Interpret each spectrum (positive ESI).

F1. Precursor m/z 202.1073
m/z 97.0649  42 [C6H9O+] / 111.0807  38 / 121.0650  61 [C8H9O+ loss of CH7NO3] / 125.0598  1000 [C7H9O2+ loss of C2H7NO2] / 139.0754  156 [C8H11O2+ loss of CH5NO2] / 149.0600  78 [C9H9O2+ loss of 2 H2O + NH3] / 167.0704  454 [C9H11O3+ loss of H2O + NH3] / 167.1063  21 / 185.0809  740 [C9H13O4+ loss of NH3] / 202.1073  98 [C9H16NO4+ (precursor)]
Annotation: C9H16NO4+; most likely C9H12O4 as [M+NH4]+. No structure assigned. Estimated probability 0.98. Observed at 2.7 min.
Possible structures for C9H12O4 [M+NH4]+ (probability): CC1(C2CCC(=O)O2)CCC(=O)O1 (in silico), p=4%; Buergerinin G, CC12CC3OC(=O)CC3(CCO1)O2, p=4%; 3-(3-acetyl-2-oxooxolan-3-yl)propanal, CC(=O)C1(CCC=O)CCOC1=O, p=3%; other, p=89%

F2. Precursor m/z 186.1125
m/z 79.0545  35 / 81.0701  37 / 95.0857  91 [C7H11+ loss of C2H5NO3] / 105.0700  171 [C8H9+ loss of CH7NO3] / 123.0805  645 [C8H11O+ loss of CH5NO2] / 133.0648  51 [C9H9O+ loss of 2 H2O + NH3] / 151.0755  1000 [C9H11O2+ loss of H2O + NH3] / 168.1019  251 [C9H14NO2+ loss of H2O] / 169.0862  31 / 186.1127  49 [C9H16NO3+ (precursor)]
Annotation: Composition C9H16NO3+; not identified further. Estimated probability 1.00. Observed at 2.8 min.

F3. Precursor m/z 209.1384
m/z 89.0598  592 [C4H9O2+] / 103.0754  1000 [C5H11O2+] / 121.0860  22 / 133.0860  207 [C6H13O3+ loss of C3H8O2] / 147.1015  59 [C7H15O3+ loss of C2H6O2] / 165.1121  24 / 209.1387  94 [C9H21O5+ (precursor)]
Annotation: Composition C9H21O5+; not identified further. Class: Organooxygen compounds. Estimated probability 1.00. Observed at 2.9 min.

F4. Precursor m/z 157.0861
m/z 79.0545  363 [C6H7+ loss of C2H6O3] / 93.0700  793 [C7H9+ loss of CH2O2 + H2O] / 97.0649  1000 [C6H9O+ loss of C2H4O2] / 98.0682  167 / 99.0441  125 [C5H7O2+ loss of C3H6O] / 111.0805  418 [C7H11O+ loss of CH2O2] / 115.0754  79 [C6H11O2+ loss of C2H2O] / 121.0648  266 [C8H9O+ loss of 2 H2O] / 139.0754  844 [C8H11O2+ loss of H2O] / 157.0860  143 [C8H13O3+ (precursor)]
Annotation: Composition C8H13O3+; not identified further. Estimated probability 1.00. Observed at 2.9 min.

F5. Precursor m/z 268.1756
m/z 89.0597  49 [C4H9O2+] / 101.0599  1000 [C5H9O2+] / 103.0384  48 [C4H7O3+] / 117.0547  467 [C5H9O3+] / 133.0857  70 [C6H13O3+] / 145.0861  110 [C7H13O3+] / 151.8541  43 / 223.1184  424 [C9H19O6+ loss of C2H7N] / 250.1075  46 / 250.1832  53
Annotation: C11H26NO6+; most likely C11H22O6 as [M+NH4]+. No structure assigned. Estimated probability 0.97. Observed at 2.9 min.
Possible structures for C11H22O6 [M+NH4]+ (probability): ethyl 3-[2-[2-(2-hydroxyethoxy)ethoxy]ethoxy]propanoate, CCOC(=O)CCOCCOCCOCCO, p=17%; other, p=83%

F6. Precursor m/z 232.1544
m/z 107.0857  66 [C8H11+] / 109.0649  65 [C7H9O+] / 125.0963  65 [C8H13O+] / 135.0806  66 [C9H11O+ loss of C2H11NO3] / 151.0755  91 [C9H11O2+ loss of C2H11NO2] / 170.1177  1000 [C9H16NO2+ loss of C2H6O2] / 179.0703  62 / 187.1442  397 / 197.0815  120 / 208.9554  98
Annotation: Composition C11H22NO4+; not identified further. Estimated probability 0.99. Observed at 2.9 min.

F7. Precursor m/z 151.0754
m/z 79.0545  77 [C6H7+ loss of C3H4O2] / 81.0701  108 [C6H9+ loss of C3H2O2] / 95.0856  242 [C7H11+ loss of C2O2] / 105.0700  1000 [C8H9+ loss of CH2O2] / 107.0856  151 [C8H11+ loss of CO2] / 109.0649  118 [C7H9O+ loss of C2H2O] / 123.0805  136 [C8H11O+ loss of CO] / 128.0193  105 / 133.0648  488 [C9H9O+ loss of H2O] / 151.0755  549 [C9H11O2+ (precursor)]
Annotation: Composition C9H11O2+; not identified further. Estimated probability 1.00. Observed at 3.0 min.

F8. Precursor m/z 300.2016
m/z 89.0597  1000 [C4H9O2+] / 133.0859  628 [C6H13O3+] / 177.1121  170 / 195.1226  40 [C8H19O5+] / 239.1489  36 / 283.1750  504 [C12H27O7+ loss of NH3]
Annotation: C12H26O7, seen as [M+NH4]+; assigned to Hexaethylene glycol, OCCOCCOCCOCCOCCOCCO. Class: Organooxygen compounds. Estimated probability 0.95. Observed at 3.0 min.
Possible structures for C12H26O7 [M+NH4]+ (probability): Hexaethylene glycol, OCCOCCOCCOCCOCCOCCO, p=95%; other, p=5%

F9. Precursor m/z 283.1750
m/z 89.0598  1000 [C4H9O2+] / 133.0860  475 [C6H13O3+] / 177.1122  88 [C8H17O4+] / 195.1228  22 [C8H19O5+ loss of C4H8O2] / 239.1491  23 [C10H23O6+ loss of C2H4O] / 283.1756  102 [C12H27O7+ (precursor)]
Annotation: C12H26O7, seen as [M+H]+. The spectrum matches Hexaethylene glycol, OCCOCCOCCOCCOCCOCCO (MSI level 2). Compound class: Organic oxygen compounds > Organooxygen compounds. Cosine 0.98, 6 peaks. Co-elutes with F8, which gives this ion as a fragment: possibly formed in the source. Observed at 3.0 min.

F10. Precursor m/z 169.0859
m/z 81.0701  215 [C6H9+ loss of C3H4O3] / 95.0856  127 [C7H11+ loss of C2H2O3] / 105.0700  355 [C8H9+ loss of CH2O2 + H2O] / 107.0856  147 [C8H11+ loss of CH2O3] / 109.0649  198 [C7H9O+ loss of C2H4O2] / 111.0441  1000 [C6H7O2+ loss of C3H6O] / 123.0805  310 [C8H11O+ loss of CH2O2] / 125.1074  73 / 133.0648  259 [C9H9O+ loss of 2 H2O] / 151.0755  656 [C9H11O2+ loss of H2O]
Annotation: Composition C9H13O3+; not identified further. Estimated probability 1.00. Observed at 3.0 min.
Possible structures for C9H12O3 [M+H]+ (probability): 3-methyl-2-(3-oxobutyl)-2H-furan-5-one, CC(=O)CCC1OC(=O)C=C1C, p=9%; Epoxyoxophorone, CC1(C)CC(=O)C2OC2(C)C1=O, p=4%; 2-(3-oxobutyl)cyclopentane-1,3-dione, CC(=O)CCC1C(=O)CCC1=O, p=3%; CC(=O)CCC1=C(C)COC1=O (in silico), p=3%; other, p=81%

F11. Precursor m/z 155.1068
m/z 81.0701  109 [C6H9+ loss of C3H6O2] / 85.0650  127 [C5H9O+ loss of C4H6O] / 95.0493  162 [C6H7O+ loss of C3H8O] / 95.0857  435 [C7H11+ loss of C2H4O2] / 97.0649  923 [C6H9O+ loss of C3H6O] / 99.0442  469 [C5H7O2+ loss of C4H8] / 109.0649  168 [C7H9O+ loss of C2H6O] / 109.1014  118 [C8H13+ loss of CH2O2] / 137.0963  205 [C9H13O+ loss of H2O] / 155.1068  1000 [C9H15O2+ (precursor)]
Annotation: Composition C9H15O2+; not identified further. Estimated probability 1.00. Observed at 3.0 min.

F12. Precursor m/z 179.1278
m/z 89.0598  1000 [C4H9O2+ loss of C4H10O2] / 91.0755  35 / 117.0911  750 [C6H13O2+ loss of C2H6O2] / 133.0860  158 [C6H13O3+ loss of C2H6O] / 179.1298  28 [C8H19O4+ (precursor)]
Annotation: Composition C8H19O4+; not identified further. Class: Organooxygen compounds. Estimated probability 1.00. Observed at 3.1 min.

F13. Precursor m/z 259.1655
m/z 83.0857  40 [C6H11+] / 100.1121  1000 [C6H14N+] / 111.0442  80 [C6H7O2+] / 114.0915  387 [C6H12NO+] / 117.1387  81 [C6H17N2+] / 128.0706  44 [C6H10NO2+] / 209.1650  258 / 210.1490  61 / 227.1756  116 / 242.1390  63 [C12H20NO4+ loss of NH3]
Annotation: Composition C12H23N2O4+; not identified further. Estimated probability 0.99. Observed at 3.1 min.

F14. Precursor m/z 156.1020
m/z 83.0857  858 [C6H11+ loss of C2H3NO2] / 86.0966  216 / 93.0700  262 [C7H9+ loss of CH5NO2] / 97.0649  181 [C6H9O+ loss of C2H5NO] / 110.0965  280 [C7H12N+ loss of CH2O2] / 111.0805  1000 [C7H11O+ loss of CH3NO] / 128.1070  353 [C7H14NO+ loss of CO] / 138.0913  170 [C8H12NO+ loss of H2O] / 139.0754  766 [C8H11O2+ loss of NH3] / 156.1020  415 [C8H14NO2+ (precursor)]
Annotation: Level 3: related to the [M+H-H2O]+ ion of Norepinephrine, NCC(O)c1ccc(O)c(O)c1, with +H4 (+4.0313 Da). Ion formula C8H14NO2+. The scaffold is a hypothesis. Observed at 3.2 min.

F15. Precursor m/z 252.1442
m/z 87.0442  385 [C4H7O2+] / 89.0598  385 [C4H9O2+] / 103.0390  1000 [C4H7O3+] / 103.0754  93 [C5H11O2+] / 121.0860  369 [C5H13O3+] / 131.0703  378 [C6H11O3+] / 133.0860  503 [C6H13O3+] / 147.0654  151 [C6H11O4+] / 207.1227  527 [C9H19O5+ loss of CH3NO] / 235.1178  869 [C10H19O6+ loss of NH3]
Annotation: C10H22NO6+; most likely C10H18O6 as [M+NH4]+. No structure assigned. Estimated probability 0.95. Observed at 3.2 min.
Possible structures for C10H18O6 [M+NH4]+ (probability): O=C1COCCOCCOCCOCCO1 (in silico), p=17%; OCCOC=COC=COCCOCCO, p=8%; other, p=75%

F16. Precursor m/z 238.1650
m/z 89.0598  667 [C4H9O2+] / 133.0860  1000 [C6H13O3+] / 220.0960  22 / 221.1385  492 [C10H21O5+ loss of NH3] / 238.1632  65 [C10H24NO5+ (precursor)]
Annotation: Composition C10H24NO5+; not identified further. Class: Organooxygen compounds. Estimated probability 1.00. Observed at 3.2 min.

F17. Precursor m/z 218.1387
m/z 99.0441  265 [C5H7O2+] / 123.0805  64 [C8H11O+ loss of C2H9NO3] / 125.0597  38 / 127.0754  65 [C7H11O2+ loss of C3H9NO2] / 137.0961  73 [C9H13O+ loss of CH7NO3] / 141.0911  43 [C8H13O2+ loss of C2H7NO2] / 147.0804  32 / 155.1067  128 [C9H15O2+ loss of CH5NO2] / 165.0911  283 [C10H13O2+ loss of 2 H2O + NH3] / 183.1016  1000 [C10H15O3+ loss of H2O + NH3]
Annotation: Composition C10H20NO4+; not identified further. Estimated probability 1.00. Observed at 3.3 min.

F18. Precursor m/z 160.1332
m/z 79.0545  177 [C6H7+ loss of C2H11NO2] / 81.0700  95 [C6H9+ loss of C2H9NO2] / 83.0857  454 [C6H11+ loss of C2H7NO2] / 97.1013  1000 [C7H13+ loss of CH5NO2] / 100.0758  269 [C5H10NO+ loss of C3H8O] / 107.0857  295 [C8H11+ loss of 2 H2O + NH3] / 113.9638  246 / 125.0962  656 [C8H13O+ loss of H2O + NH3] / 131.9744  123 / 142.1228  210 [C8H16NO+ loss of H2O]
Annotation: Composition C8H18NO2+; not identified further. Estimated probability 1.00. Observed at 3.3 min.

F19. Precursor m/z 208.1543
m/z 75.0444  133 [C3H7O2+] / 84.9599  69 / 87.0806  29 / 97.0649  251 [C6H9O+] / 115.0755  1000 [C6H11O2+ loss of C3H11NO2] / 117.0911  94 [C6H13O2+ loss of C3H9NO2] / 133.0861  39 / 143.9968  28 / 173.1174  40 [C9H17O3+ loss of H2O + NH3] / 191.1279  112 [C9H19O4+ loss of NH3]
Annotation: C9H22NO4+; most likely C9H18O4 as [M+NH4]+. No structure assigned. Estimated probability 0.97. Observed at 3.3 min.

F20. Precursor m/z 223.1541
m/z 87.0441  67 [C4H7O2+] / 89.0599  1000 [C4H9O2+] / 103.0754  257 [C5H11O2+] / 107.0703  276 [C4H11O3+] / 117.0910  141 [C6H13O2+] / 147.1014  85 [C7H15O3+ loss of C3H8O2] / 149.0234  233 / 163.1119  31 / 165.1123  106 [C7H17O4+ loss of C3H6O] / 177.0543  37
Annotation: C10H23O5+; most likely C10H22O5 as [M+H]+. No structure assigned. Class: Organooxygen compounds. Estimated probability 0.98. Observed at 3.3 min.
Possible structures for C10H22O5 [M+H]+ (probability): CC(O)COC(C)COCCOCCO (in silico), p=16%; 2-[2-[2-(2-hydroxyethoxy)ethoxy]propoxy]propan-1-ol, CC(CO)OCC(C)OCCOCCO, p=8%; CC(CO)OC(C)COCCOCCO (in silico), p=3%; other, p=73%

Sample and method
Source given for the study: environmental samples
Mass spectrometer: Q Exactive
Material: reef water dissolved organic matter
Setting: coral reef
Title: Moorea2021 Diel PearlJam Recharge
